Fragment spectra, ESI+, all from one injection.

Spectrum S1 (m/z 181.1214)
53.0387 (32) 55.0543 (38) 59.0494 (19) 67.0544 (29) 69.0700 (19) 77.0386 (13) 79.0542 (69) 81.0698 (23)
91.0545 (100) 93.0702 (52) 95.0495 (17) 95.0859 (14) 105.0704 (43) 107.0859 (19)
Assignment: Likely formula C11H16O2 ([M+H]+, ion C11H17O2+). (p = 0.99). RT = 8.1 min.
Chance of each structure for C11H16O2 [M+H]+: Dihydroactinidiolide, CC1(C)CCCC2(C)OC(=O)C=C12: 26%; 5-methyl-6-[(1E,3E)-penta-1,3-dienyl]oxan-2-one, CC=CC=CC1OC(=O)CCC1C: 6%; C=C(C)C1CC(=O)C2(C)OC2(C)C1: 5%; 6,6,8-trimethyl-2-oxabicyclo[3.3.1]non-7-en-3-one, CC1=CC(C)(C)C2CC(=O)OC1C2: 3%; none of these: 60%
Fragment ions: 53.0387: C4H5+ loss of C7H12O2; 55.0543: C4H7+ loss of C7H10O2; 59.0494: C3H7O+ loss of C8H10O; 67.0544: C5H7+ loss of C6H10O2; 69.0700: C5H9+ loss of C6H8O2; 77.0386: C6H5+ loss of C5H12O2; 79.0542: C6H7+ loss of C5H10O2; 81.0698: C6H9+ loss of C5H8O2; 91.0545: C7H7+ loss of C4H10O2; 93.0702: C7H9+ loss of C4H8O2; 95.0495: C6H7O+ loss of C5H10O; 95.0859: C7H11+ loss of C4H6O2; 105.0704: C8H9+ loss of C3H8O2; 107.0859: C8H11+ loss of C3H6O2

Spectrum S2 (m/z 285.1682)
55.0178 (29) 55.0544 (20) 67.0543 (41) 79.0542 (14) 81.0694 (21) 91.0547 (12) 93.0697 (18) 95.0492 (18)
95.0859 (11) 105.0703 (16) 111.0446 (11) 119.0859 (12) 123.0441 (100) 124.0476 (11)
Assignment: Likely formula C15H24O5 ([M+H]+, ion C15H25O5+). (p = 0.99). RT = 8.1 min.
Fragment ions: 55.0178: C3H3O+; 55.0544: C4H7+; 67.0543: C5H7+; 79.0542: C6H7+; 81.0694: C6H9+; 91.0547: C7H7+ loss of C8H18O5; 93.0697: C7H9+ loss of C8H16O5; 95.0492: C6H7O+ loss of C9H18O4; 95.0859: C7H11+ loss of C8H14O5; 105.0703: C8H9+ loss of C7H16O5; 111.0446: C6H7O2+ loss of C9H18O3; 119.0859: C9H11+ loss of C6H14O5; 123.0441: C7H7O2+ loss of C8H18O3

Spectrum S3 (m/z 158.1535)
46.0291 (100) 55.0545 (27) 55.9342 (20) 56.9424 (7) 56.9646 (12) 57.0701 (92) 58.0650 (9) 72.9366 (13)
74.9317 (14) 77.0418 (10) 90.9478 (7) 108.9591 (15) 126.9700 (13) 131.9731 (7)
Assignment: Likely formula C9H19NO ([M+H]+, ion C9H20NO+). (p = 0.91). RT = 8.2 min.
Fragment ions: 46.0291: CH4NO+ loss of C8H16; 55.0545: C4H7+ loss of C5H13NO; 57.0701: C4H9+ loss of C5H11NO; 58.0650: C3H8N+ loss of C6H12O

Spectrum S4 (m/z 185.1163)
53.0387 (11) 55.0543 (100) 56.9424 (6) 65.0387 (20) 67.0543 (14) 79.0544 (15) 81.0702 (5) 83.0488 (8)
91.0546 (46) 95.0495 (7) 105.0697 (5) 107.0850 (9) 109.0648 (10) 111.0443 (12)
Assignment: Likely formula C10H16O3 ([M+H]+, ion C10H17O3+). (p = 0.95). RT = 8.2 min.
Fragment ions: 53.0387: C4H5+ loss of C6H12O3; 55.0543: C4H7+ loss of C6H10O3; 65.0387: C5H5+ loss of C5H12O3; 67.0543: C5H7+ loss of C5H10O3; 79.0544: C6H7+ loss of C4H10O3; 81.0702: C6H9+ loss of C4H8O3; 83.0488: C5H7O+ loss of C5H10O2; 91.0546: C7H7+ loss of C3H10O3; 95.0495: C6H7O+ loss of C4H10O2; 105.0697: C8H9+ loss of C2H8O3; 107.0850: C8H11+ loss of C2H6O3; 109.0648: C7H9O+ loss of C3H8O2; 111.0443: C6H7O2+ loss of C4H10O

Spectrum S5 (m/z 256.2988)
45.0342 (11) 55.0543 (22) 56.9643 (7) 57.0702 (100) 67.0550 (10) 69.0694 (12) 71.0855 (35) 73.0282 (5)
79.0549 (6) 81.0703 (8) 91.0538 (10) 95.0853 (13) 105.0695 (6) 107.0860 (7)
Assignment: The ion is C17H38N+. (p = 0.98). RT = 8.3 min.
Fragment ions: 55.0543: C4H7+; 57.0702: C4H9+ loss of C13H29N; 69.0694: C5H9+ loss of C12H29N; 71.0855: C5H11+ loss of C12H27N

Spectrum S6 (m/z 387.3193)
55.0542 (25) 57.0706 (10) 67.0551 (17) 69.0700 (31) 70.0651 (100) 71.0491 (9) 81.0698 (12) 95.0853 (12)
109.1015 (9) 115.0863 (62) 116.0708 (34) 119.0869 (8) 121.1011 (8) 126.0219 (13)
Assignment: Likely formula C21H42N2O4 ([M+H]+, ion C21H43N2O4+). (p = 0.98). RT = 8.4 min.
Chance of each structure for C21H42N2O4 [M+H]+: 3-hydroxyhexadecanoyl ornithine, CCCCCCCCCCCCCC(O)CC(=O)NC(CCCN)C(=O)O: 11%; none of these: 89%
Fragment ions: 55.0542: C4H7+; 57.0706: C4H9+; 67.0551: C5H7+; 69.0700: C5H9+; 70.0651: C4H8N+; 71.0491: C4H7O+; 81.0698: C6H9+; 95.0853: C7H11+; 109.1015: C8H13+; 115.0863: C5H11N2O+; 116.0708: C5H10NO2+; 121.1011: C9H13+

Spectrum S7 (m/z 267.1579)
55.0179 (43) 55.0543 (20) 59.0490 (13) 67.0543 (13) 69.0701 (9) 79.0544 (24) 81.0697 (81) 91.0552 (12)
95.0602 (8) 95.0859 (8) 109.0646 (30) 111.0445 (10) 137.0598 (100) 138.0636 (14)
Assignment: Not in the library, but it fragments like 8-hydroxy-2-[(1S)-1-hydroxyheptyl]-2,3,4,6,7,8-hexahydrochromen-5-one (CCCCCCC(O)C1CCC2=C(O1)C(O)CCC2=O) offset by -16.0313 = -CH4. Likely C15H22O4, observed as [M+H]+. The formula is firmer than the structure. RT = 8.5 min.
Fragment ions: 55.0179: C3H3O+; 55.0543: C4H7+; 67.0543: C5H7+; 69.0701: C5H9+ loss of C10H14O4; 79.0544: C6H7+ loss of C9H16O4; 81.0697: C6H9+ loss of C9H14O4; 91.0552: C7H7+ loss of C8H16O4; 95.0859: C7H11+ loss of C8H12O4; 109.0646: C7H9O+ loss of C8H14O3; 111.0445: C6H7O2+ loss of C9H16O2; 137.0598: C8H9O2+ loss of C7H14O2

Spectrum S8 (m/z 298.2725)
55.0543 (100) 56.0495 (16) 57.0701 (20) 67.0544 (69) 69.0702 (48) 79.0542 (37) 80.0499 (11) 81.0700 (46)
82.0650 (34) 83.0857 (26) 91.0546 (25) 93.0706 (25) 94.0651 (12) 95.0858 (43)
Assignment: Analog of SPB 18:1;O2; mass difference -2.0157, -H2. Formula C18H35NO2, [M+H]+. Likely change: two fewer hydrogens (one more ring or double bond). The link is tentative. RT = 8.6 min.
Fragment ions: 55.0543: C4H7+; 56.0495: C3H6N+; 57.0701: C4H9+; 67.0544: C5H7+; 69.0702: C5H9+; 79.0542: C6H7+; 80.0499: C5H6N+; 81.0700: C6H9+; 82.0650: C5H8N+; 83.0857: C6H11+; 91.0546: C7H7+; 93.0706: C7H9+; 94.0651: C6H8N+; 95.0858: C7H11+

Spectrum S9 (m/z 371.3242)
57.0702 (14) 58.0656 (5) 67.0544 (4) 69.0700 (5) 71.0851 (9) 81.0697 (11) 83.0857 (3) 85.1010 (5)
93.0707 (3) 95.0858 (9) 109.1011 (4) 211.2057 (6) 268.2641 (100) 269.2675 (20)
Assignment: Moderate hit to Myristamidopropyl betaine, CCCCCCCCCCCCCC(=O)NCCC[N+](C)(C)CC(=O)O; C21H43N2O3 as [M]+. The formula is firmer than the structure. The spectrum does not place double bonds or branches. RT = 8.8 min.
Fragment ions: 57.0702: C4H9+; 67.0544: C5H7+; 69.0700: C5H9+; 71.0851: C5H11+; 81.0697: C6H9+; 83.0857: C6H11+; 85.1010: C6H13+; 95.0858: C7H11+; 109.1011: C8H13+; 268.2641: C17H34NO+ loss of C4H9NO2

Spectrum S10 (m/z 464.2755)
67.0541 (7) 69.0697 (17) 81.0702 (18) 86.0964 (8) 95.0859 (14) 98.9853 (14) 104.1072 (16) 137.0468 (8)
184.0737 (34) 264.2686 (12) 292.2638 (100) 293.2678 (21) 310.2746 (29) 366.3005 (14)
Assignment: LPC 14:2, C22H42NO7P, [M+H]+; lysophosphatidylcholine by its class-specific fragments. RT = 9.0 min.
Fragment ions: 67.0541: C5H7+; 69.0697: C5H9+; 81.0702: C6H9+; 86.0964: C5H12N+; 95.0859: C7H11+; 104.1072: C5H14NO+; 184.0737: C5H15NO4P+; 264.2686: C18H34N+; 292.2638: C19H34NO+ loss of C3H9O6P; 310.2746: C19H36NO2+ loss of C3H7O5P; 366.3005: C22H40NO3+ loss of H3PO4

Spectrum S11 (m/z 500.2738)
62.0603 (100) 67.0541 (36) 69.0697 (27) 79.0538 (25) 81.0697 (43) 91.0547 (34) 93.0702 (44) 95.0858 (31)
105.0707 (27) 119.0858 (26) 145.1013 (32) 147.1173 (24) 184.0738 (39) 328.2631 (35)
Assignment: The ion is C25H43NO7P+. (p = 1.00). RT = 9.0 min.
Fragment ions: 62.0603: C2H8NO+; 67.0541: C5H7+; 69.0697: C5H9+; 79.0538: C6H7+; 81.0697: C6H9+; 91.0547: C7H7+; 93.0702: C7H9+; 95.0858: C7H11+; 105.0707: C8H9+; 119.0858: C9H11+; 145.1013: C11H13+; 147.1173: C11H15+; 184.0738: C5H15NO4P+; 328.2631: C22H34NO+ loss of C3H9O6P

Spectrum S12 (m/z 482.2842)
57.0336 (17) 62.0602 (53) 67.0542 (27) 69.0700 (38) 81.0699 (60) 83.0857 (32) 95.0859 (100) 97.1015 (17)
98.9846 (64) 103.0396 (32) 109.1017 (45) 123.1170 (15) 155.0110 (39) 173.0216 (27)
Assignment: The ion is C22H45NO8P+. Likely class: Glycerophospholipids. (p = 0.98). RT = 9.1 min.
Fragment ions: 57.0336: C3H5O+; 62.0602: C2H8NO+; 67.0542: C5H7+; 69.0700: C5H9+; 81.0699: C6H9+; 83.0857: C6H11+; 95.0859: C7H11+; 97.1015: C7H13+; 98.9846: H4O4P+; 103.0396: C4H7O3+; 109.1017: C8H13+; 123.1170: C9H15+; 155.0110: C3H8O5P+; 173.0216: C3H10O6P+

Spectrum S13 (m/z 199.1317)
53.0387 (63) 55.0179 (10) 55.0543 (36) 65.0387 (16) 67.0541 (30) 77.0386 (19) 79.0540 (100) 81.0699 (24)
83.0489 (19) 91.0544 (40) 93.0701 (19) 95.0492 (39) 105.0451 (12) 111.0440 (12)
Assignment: The ion is C11H19O3+. (p = 1.00). RT = 9.2 min.
Fragment ions: 53.0387: C4H5+ loss of C7H14O3; 55.0179: C3H3O+ loss of C8H16O2; 55.0543: C4H7+ loss of C7H12O3; 65.0387: C5H5+ loss of C6H14O3; 67.0541: C5H7+ loss of C6H12O3; 77.0386: C6H5+ loss of C5H14O3; 79.0540: C6H7+ loss of C5H12O3; 81.0699: C6H9+ loss of C5H10O3; 83.0489: C5H7O+ loss of C6H12O2; 91.0544: C7H7+ loss of C4H12O3; 93.0701: C7H9+ loss of C4H10O3; 95.0492: C6H7O+ loss of C5H12O2; 111.0440: C6H7O2+ loss of C5H12O

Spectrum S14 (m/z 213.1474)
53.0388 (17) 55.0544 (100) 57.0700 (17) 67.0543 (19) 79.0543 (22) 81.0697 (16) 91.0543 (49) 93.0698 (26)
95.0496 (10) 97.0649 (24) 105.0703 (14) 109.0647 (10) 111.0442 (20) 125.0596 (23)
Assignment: Likely formula C12H20O3 ([M+H]+, ion C12H21O3+). (p = 0.97). RT = 9.4 min.
Fragment ions: 53.0388: C4H5+ loss of C8H16O3; 55.0544: C4H7+ loss of C8H14O3; 57.0700: C4H9+ loss of C8H12O3; 67.0543: C5H7+ loss of C7H14O3; 79.0543: C6H7+ loss of C6H14O3; 81.0697: C6H9+ loss of C6H12O3; 91.0543: C7H7+ loss of C5H14O3; 93.0698: C7H9+ loss of C5H12O3; 95.0496: C6H7O+ loss of C6H14O2; 97.0649: C6H9O+ loss of C6H12O2; 105.0703: C8H9+ loss of C4H12O3; 109.0647: C7H9O+ loss of C5H12O2; 111.0442: C6H7O2+ loss of C6H14O; 125.0596: C7H9O2+ loss of C5H12O

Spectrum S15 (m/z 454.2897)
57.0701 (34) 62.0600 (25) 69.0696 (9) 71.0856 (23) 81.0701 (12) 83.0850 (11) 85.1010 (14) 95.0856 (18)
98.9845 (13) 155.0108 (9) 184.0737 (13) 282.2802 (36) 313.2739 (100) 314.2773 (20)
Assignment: The ion is C21H45NO7P+. (p = 1.00). RT = 9.8 min.
Fragment ions: 57.0701: C4H9+; 62.0600: C2H8NO+; 69.0696: C5H9+; 71.0856: C5H11+; 81.0701: C6H9+; 83.0850: C6H11+; 85.1010: C6H13+; 95.0856: C7H11+; 98.9845: H4O4P+; 155.0108: C3H8O5P+; 184.0737: C5H15NO4P+; 282.2802: C18H36NO+ loss of C3H9O6P; 313.2739: C19H37O3+ loss of C2H8NO4P

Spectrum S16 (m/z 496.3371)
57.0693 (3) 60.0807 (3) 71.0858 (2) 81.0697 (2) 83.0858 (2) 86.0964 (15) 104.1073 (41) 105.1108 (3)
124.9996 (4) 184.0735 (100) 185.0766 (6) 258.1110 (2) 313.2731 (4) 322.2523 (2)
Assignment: Lipid: LPC 16:0 (C24H50NO7P, [M+H]+). RT = 9.9 min.
Fragment ions: 86.0964: C5H12N+; 104.1073: C5H14NO+; 124.9996: C2H6O4P+; 184.0735: C5H15NO4P+; 313.2731: C19H37O3+ loss of C5H14NO4P

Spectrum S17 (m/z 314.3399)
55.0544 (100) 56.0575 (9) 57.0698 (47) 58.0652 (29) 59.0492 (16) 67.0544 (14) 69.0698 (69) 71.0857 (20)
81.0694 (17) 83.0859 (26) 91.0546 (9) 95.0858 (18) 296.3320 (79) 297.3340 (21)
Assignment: Likely formula C20H43NO ([M+H]+, ion C20H44NO+). (p = 0.75). RT = 10.0 min.
Fragment ions: 55.0544: C4H7+; 57.0698: C4H9+; 58.0652: C3H8N+; 59.0492: C3H7O+; 67.0544: C5H7+; 69.0698: C5H9+; 71.0857: C5H11+; 81.0694: C6H9+; 83.0859: C6H11+; 95.0858: C7H11+; 296.3320: C20H42N+ loss of H2O

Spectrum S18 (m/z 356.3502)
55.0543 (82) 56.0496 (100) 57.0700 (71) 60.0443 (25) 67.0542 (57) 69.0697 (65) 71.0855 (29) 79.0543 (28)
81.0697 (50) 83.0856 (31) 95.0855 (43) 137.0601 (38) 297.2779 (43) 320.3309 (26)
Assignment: Level 3: related to SPB 18:1;O2, with +C4H8 (+56.0626 Da). That gives C22H45NO2 ([M+H]+). Most simply C4H8 more (longer chain), position undetermined. Treat the relationship as a lead only. RT = 10.1 min.
Fragment ions: 55.0543: C4H7+; 56.0496: C3H6N+; 57.0700: C4H9+; 60.0443: C2H6NO+; 67.0542: C5H7+; 69.0697: C5H9+; 71.0855: C5H11+; 79.0543: C6H7+; 81.0697: C6H9+; 83.0856: C6H11+; 95.0855: C7H11+

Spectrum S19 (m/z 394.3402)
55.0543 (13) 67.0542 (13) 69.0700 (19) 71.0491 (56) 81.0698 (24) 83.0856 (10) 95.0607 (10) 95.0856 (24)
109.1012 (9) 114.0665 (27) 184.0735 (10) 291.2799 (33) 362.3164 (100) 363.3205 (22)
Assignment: Tentative composition C23H44N3O2+. (p = 0.76). RT = 10.1 min.
Fragment ions: 55.0543: C4H7+; 67.0542: C5H7+; 69.0700: C5H9+; 71.0491: C4H7O+; 81.0698: C6H9+; 83.0856: C6H11+; 95.0607: C5H7N2+; 95.0856: C7H11+; 109.1012: C8H13+; 114.0665: C4H8N3O+; 291.2799: C19H35N2+ loss of C4H9NO2; 362.3164: C22H40N3O+ loss of CH4O

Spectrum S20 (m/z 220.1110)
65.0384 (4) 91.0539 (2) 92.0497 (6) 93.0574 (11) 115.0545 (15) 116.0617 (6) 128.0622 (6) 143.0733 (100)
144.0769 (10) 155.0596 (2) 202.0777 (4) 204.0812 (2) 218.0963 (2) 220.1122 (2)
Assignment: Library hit: N-Phenyl-1-naphthylamine; C16H13N; [M+H]+; c1ccc(Nc2cccc3ccccc23)cc1. Alternative with the same formula: N-Phenyl-2-naphthylamine (c1ccc(Nc2ccc3ccccc3c2)cc1). RT = 10.1 min.
Fragment ions: 65.0384: C5H5+ loss of C11H9N; 92.0497: C6H6N+ loss of C10H8; 93.0574: C6H7N+•; 115.0545: C9H7+ loss of C7H7N; 143.0733: C10H9N+•; 204.0812: C15H10N+ loss of CH4; 220.1122: precursor

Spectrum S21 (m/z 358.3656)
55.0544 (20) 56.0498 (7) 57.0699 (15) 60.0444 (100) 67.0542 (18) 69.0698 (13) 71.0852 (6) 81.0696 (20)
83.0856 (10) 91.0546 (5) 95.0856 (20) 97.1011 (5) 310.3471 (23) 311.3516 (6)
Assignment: Likely formula C22H47NO2 ([M+H]+, ion C22H48NO2+). (p = 0.94). RT = 10.2 min.
Fragment ions: 55.0544: C4H7+; 56.0498: C3H6N+; 57.0699: C4H9+; 60.0444: C2H6NO+; 67.0542: C5H7+; 69.0698: C5H9+; 71.0852: C5H11+; 81.0696: C6H9+; 83.0856: C6H11+; 95.0856: C7H11+; 97.1011: C7H13+; 310.3471: C21H44N+ loss of CH4O2

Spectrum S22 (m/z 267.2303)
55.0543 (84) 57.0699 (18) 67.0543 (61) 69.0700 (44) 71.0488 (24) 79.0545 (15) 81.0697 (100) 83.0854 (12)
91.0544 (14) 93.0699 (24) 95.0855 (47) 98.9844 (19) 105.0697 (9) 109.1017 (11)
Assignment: The ion is C17H31O2+. (p = 1.00). RT = 10.3 min.
Fragment ions: 55.0543: C4H7+; 57.0699: C4H9+; 67.0543: C5H7+; 69.0700: C5H9+ loss of C12H22O2; 71.0488: C4H7O+ loss of C13H24O; 79.0545: C6H7+ loss of C11H24O2; 81.0697: C6H9+ loss of C11H22O2; 83.0854: C6H11+ loss of C11H20O2; 91.0544: C7H7+ loss of C10H24O2; 93.0699: C7H9+ loss of C10H22O2; 95.0855: C7H11+ loss of C10H20O2; 105.0697: C8H9+ loss of C9H22O2; 109.1017: C8H13+ loss of C9H18O2

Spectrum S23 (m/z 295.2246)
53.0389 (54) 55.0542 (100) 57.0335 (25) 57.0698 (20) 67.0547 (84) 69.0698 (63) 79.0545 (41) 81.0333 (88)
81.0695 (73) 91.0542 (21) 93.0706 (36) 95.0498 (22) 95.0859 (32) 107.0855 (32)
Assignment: The ion is C18H31O3+. (p = 1.00). RT = 10.4 min.
Fragment ions: 53.0389: C4H5+; 55.0542: C4H7+; 57.0335: C3H5O+; 57.0698: C4H9+; 67.0547: C5H7+; 69.0698: C5H9+; 79.0545: C6H7+; 81.0333: C5H5O+; 81.0695: C6H9+; 91.0542: C7H7+; 93.0706: C7H9+; 95.0498: C6H7O+; 95.0859: C7H11+; 107.0855: C8H11+ loss of C10H20O3

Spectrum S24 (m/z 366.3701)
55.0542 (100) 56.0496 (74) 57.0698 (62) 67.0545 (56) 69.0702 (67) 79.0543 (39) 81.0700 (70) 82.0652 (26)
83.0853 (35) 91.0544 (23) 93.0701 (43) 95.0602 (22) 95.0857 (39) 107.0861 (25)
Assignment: The ion is C24H48NO+. (p = 0.93). RT = 10.6 min.
Fragment ions: 55.0542: C4H7+; 56.0496: C3H6N+; 57.0698: C4H9+; 67.0545: C5H7+; 69.0702: C5H9+; 79.0543: C6H7+; 81.0700: C6H9+; 82.0652: C5H8N+; 83.0853: C6H11+; 91.0544: C7H7+; 93.0701: C7H9+; 95.0857: C7H11+; 107.0861: C8H11+

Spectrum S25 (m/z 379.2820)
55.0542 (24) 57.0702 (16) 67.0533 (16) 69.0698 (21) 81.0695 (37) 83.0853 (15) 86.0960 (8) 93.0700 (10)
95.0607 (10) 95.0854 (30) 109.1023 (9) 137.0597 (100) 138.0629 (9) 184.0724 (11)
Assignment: The ion is C23H39O4+. (p = 1.00). RT = 10.7 min.
Fragment ions: 55.0542: C4H7+; 57.0702: C4H9+; 67.0533: C5H7+; 69.0698: C5H9+; 81.0695: C6H9+; 83.0853: C6H11+; 93.0700: C7H9+; 95.0854: C7H11+; 109.1023: C8H13+; 137.0597: C8H9O2+; 184.0724: C9H12O4+•

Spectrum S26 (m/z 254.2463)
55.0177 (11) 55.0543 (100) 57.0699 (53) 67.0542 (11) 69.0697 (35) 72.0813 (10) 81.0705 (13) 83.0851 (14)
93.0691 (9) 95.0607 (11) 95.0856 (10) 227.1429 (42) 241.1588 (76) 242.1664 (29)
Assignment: The ion is C16H32NO+. (p = 0.98). RT = 10.9 min.
Fragment ions: 55.0177: C3H3O+ loss of C13H29N; 55.0543: C4H7+ loss of C12H25NO; 57.0699: C4H9+ loss of C12H23NO; 67.0542: C5H7+ loss of C11H25NO; 69.0697: C5H9+ loss of C11H23NO; 72.0813: C4H10N+ loss of C12H22O; 81.0705: C6H9+ loss of C10H23NO; 83.0851: C6H11+ loss of C10H21NO; 93.0691: C7H9+ loss of C9H23NO; 95.0856: C7H11+ loss of C9H21NO

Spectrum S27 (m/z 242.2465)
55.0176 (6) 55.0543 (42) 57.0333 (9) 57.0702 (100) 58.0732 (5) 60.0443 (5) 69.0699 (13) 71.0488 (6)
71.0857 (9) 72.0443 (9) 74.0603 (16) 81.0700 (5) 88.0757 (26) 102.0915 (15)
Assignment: Likely formula C15H31NO ([M+H]+, ion C15H32NO+). (p = 0.98). RT = 11.1 min.
Fragment ions: 55.0176: C3H3O+ loss of C12H29N; 55.0543: C4H7+ loss of C11H25NO; 57.0333: C3H5O+ loss of C12H27N; 57.0702: C4H9+ loss of C11H23NO; 60.0443: C2H6NO+ loss of C13H26; 69.0699: C5H9+ loss of C10H23NO; 71.0488: C4H7O+ loss of C11H25N; 71.0857: C5H11+ loss of C10H21NO; 72.0443: C3H6NO+ loss of C12H26; 74.0603: C3H8NO+ loss of C12H24; 81.0700: C6H9+ loss of C9H23NO; 88.0757: C4H10NO+ loss of C11H22; 102.0915: C5H12NO+ loss of C10H20

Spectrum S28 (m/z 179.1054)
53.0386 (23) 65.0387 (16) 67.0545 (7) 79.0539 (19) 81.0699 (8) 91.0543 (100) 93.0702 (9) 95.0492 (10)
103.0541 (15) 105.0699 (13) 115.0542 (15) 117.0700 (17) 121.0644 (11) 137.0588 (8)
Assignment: The ion is C11H15O2+. (p = 1.00). RT = 11.2 min.
Fragment ions: 53.0386: C4H5+ loss of C7H10O2; 65.0387: C5H5+ loss of C6H10O2; 67.0545: C5H7+ loss of C6H8O2; 79.0539: C6H7+ loss of C5H8O2; 81.0699: C6H9+ loss of C5H6O2; 91.0543: C7H7+ loss of C4H8O2; 93.0702: C7H9+ loss of C4H6O2; 95.0492: C6H7O+ loss of C5H8O; 103.0541: C8H7+ loss of C3H8O2; 105.0699: C8H9+ loss of C3H6O2; 115.0542: C9H7+ loss of C2H8O2; 117.0700: C9H9+ loss of C2H6O2; 121.0644: C8H9O+ loss of C3H6O

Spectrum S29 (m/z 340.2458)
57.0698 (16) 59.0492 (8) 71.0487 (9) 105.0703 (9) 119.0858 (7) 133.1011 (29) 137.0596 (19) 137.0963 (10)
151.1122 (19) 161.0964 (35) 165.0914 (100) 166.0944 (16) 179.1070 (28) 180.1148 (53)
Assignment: Likely formula C19H30O4 ([M+NH4]+, ion C19H34NO4+). (p = 0.96). RT = 11.2 min.
Fragment ions: 57.0698: C4H9+; 59.0492: C3H7O+; 71.0487: C4H7O+; 105.0703: C8H9+; 119.0858: C9H11+; 133.1011: C10H13+; 137.0596: C8H9O2+; 137.0963: C9H13O+; 151.1122: C10H15O+ loss of C9H19NO3; 161.0964: C11H13O+ loss of C8H21NO3; 165.0914: C10H13O2+ loss of C9H21NO2; 179.1070: C11H15O2+ loss of C8H19NO2; 180.1148: C11H16O2+•

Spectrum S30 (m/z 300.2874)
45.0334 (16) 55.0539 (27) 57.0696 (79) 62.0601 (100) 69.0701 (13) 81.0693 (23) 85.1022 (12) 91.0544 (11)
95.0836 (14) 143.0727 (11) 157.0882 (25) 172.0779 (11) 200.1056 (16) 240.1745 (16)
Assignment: Level 3: NAE 16:0 | C18H37NO2 | [M+H]+. RT = 11.3 min.
Fragment ions: 45.0334: C2H5O+; 55.0539: C4H7+; 57.0696: C4H9+; 62.0601: C2H8NO+; 69.0701: C5H9+; 81.0693: C6H9+; 85.1022: C6H13+; 91.0544: C7H7+

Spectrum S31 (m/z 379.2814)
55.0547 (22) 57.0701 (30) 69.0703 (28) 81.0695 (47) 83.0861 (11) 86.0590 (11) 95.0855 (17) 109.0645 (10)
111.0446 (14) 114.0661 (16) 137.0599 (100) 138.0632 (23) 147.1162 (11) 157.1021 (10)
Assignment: The ion is C23H39O4+. (p = 1.00). RT = 11.5 min.
Fragment ions: 55.0547: C4H7+; 57.0701: C4H9+; 69.0703: C5H9+; 81.0695: C6H9+; 83.0861: C6H11+; 95.0855: C7H11+; 109.0645: C7H9O+; 111.0446: C6H7O2+; 137.0599: C8H9O2+; 147.1162: C11H15+; 157.1021: C12H13+

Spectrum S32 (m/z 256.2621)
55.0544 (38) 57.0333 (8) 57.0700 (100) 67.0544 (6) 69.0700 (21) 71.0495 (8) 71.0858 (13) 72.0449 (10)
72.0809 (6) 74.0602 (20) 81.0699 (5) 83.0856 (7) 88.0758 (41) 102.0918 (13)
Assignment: Likely formula C16H33NO ([M+H]+, ion C16H34NO+). (p = 0.96). RT = 11.6 min.
Chance of each structure for C16H33NO [M+H]+: Palmitamide, CCCCCCCCCCCCCCCC(N)=O: 8%; none of these: 92%
Fragment ions: 55.0544: C4H7+; 57.0333: C3H5O+ loss of C13H29N; 57.0700: C4H9+ loss of C12H25NO; 67.0544: C5H7+ loss of C11H27NO; 69.0700: C5H9+ loss of C11H25NO; 71.0495: C4H7O+ loss of C12H27N; 71.0858: C5H11+ loss of C11H23NO; 72.0449: C3H6NO+ loss of C13H28; 72.0809: C4H10N+ loss of C12H24O; 74.0602: C3H8NO+ loss of C13H26; 81.0699: C6H9+ loss of C10H25NO; 83.0856: C6H11+ loss of C10H23NO; 88.0758: C4H10NO+ loss of C12H24; 102.0918: C5H12NO+ loss of C11H22

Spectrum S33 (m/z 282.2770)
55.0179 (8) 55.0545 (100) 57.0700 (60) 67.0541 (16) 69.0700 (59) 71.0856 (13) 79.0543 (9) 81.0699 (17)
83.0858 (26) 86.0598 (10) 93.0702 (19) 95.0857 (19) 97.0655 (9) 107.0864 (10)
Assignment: The ion is C18H36NO+. (p = 1.00). RT = 11.7 min.
Fragment ions: 55.0179: C3H3O+; 55.0545: C4H7+; 57.0700: C4H9+; 67.0541: C5H7+; 69.0700: C5H9+; 71.0856: C5H11+; 79.0543: C6H7+; 81.0699: C6H9+; 83.0858: C6H11+ loss of C12H25NO; 86.0598: C4H8NO+ loss of C14H28; 93.0702: C7H9+ loss of C11H27NO; 95.0857: C7H11+ loss of C11H25NO; 97.0655: C6H9O+ loss of C12H27N; 107.0864: C8H11+ loss of C10H25NO

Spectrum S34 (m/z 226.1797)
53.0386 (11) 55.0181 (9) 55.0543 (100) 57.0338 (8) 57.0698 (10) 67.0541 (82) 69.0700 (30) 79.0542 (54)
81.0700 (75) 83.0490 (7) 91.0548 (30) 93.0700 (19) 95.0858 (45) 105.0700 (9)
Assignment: The ion is C13H24NO2+. (p = 1.00). RT = 12.0 min.
Fragment ions: 53.0386: C4H5+ loss of C9H19NO2; 55.0181: C3H3O+ loss of C10H21NO; 55.0543: C4H7+ loss of C9H17NO2; 57.0338: C3H5O+ loss of C10H19NO; 57.0698: C4H9+ loss of C9H15NO2; 67.0541: C5H7+ loss of C8H17NO2; 69.0700: C5H9+ loss of C8H15NO2; 79.0542: C6H7+ loss of C7H17NO2; 81.0700: C6H9+ loss of C7H15NO2; 83.0490: C5H7O+ loss of C8H17NO; 91.0548: C7H7+ loss of C6H17NO2; 93.0700: C7H9+ loss of C6H15NO2; 95.0858: C7H11+ loss of C6H13NO2; 105.0700: C8H9+ loss of C5H15NO2

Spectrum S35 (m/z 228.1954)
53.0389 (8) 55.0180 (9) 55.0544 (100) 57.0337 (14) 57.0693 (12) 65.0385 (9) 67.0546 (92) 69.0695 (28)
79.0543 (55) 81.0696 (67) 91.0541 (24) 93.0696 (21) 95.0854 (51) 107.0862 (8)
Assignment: The ion is C13H26NO2+. (p = 1.00). RT = 12.1 min.
Fragment ions: 53.0389: C4H5+ loss of C9H21NO2; 55.0180: C3H3O+ loss of C10H23NO; 55.0544: C4H7+ loss of C9H19NO2; 57.0337: C3H5O+ loss of C10H21NO; 57.0693: C4H9+ loss of C9H17NO2; 65.0385: C5H5+ loss of C8H21NO2; 67.0546: C5H7+ loss of C8H19NO2; 69.0695: C5H9+ loss of C8H17NO2; 79.0543: C6H7+ loss of C7H19NO2; 81.0696: C6H9+ loss of C7H17NO2; 91.0541: C7H7+ loss of C6H19NO2; 93.0696: C7H9+ loss of C6H17NO2; 95.0854: C7H11+ loss of C6H15NO2; 107.0862: C8H11+ loss of C5H15NO2

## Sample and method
Sample origin: Scopalina hapalia
Preparation in this study: Lyophilized sponge extracted with CH2Cl2/CH3OH (1:1), nonpolar lipids removed, fractionated by MPLC; UHPLC-HRMS/MS in positive mode on a Bruker instrument.
Material: marine sponge
Extract: dichloromethane-methanol (1:1) crude extract
Method: UHPLC-HRMS/MS positive mode
Study: Scopalina crude extracts
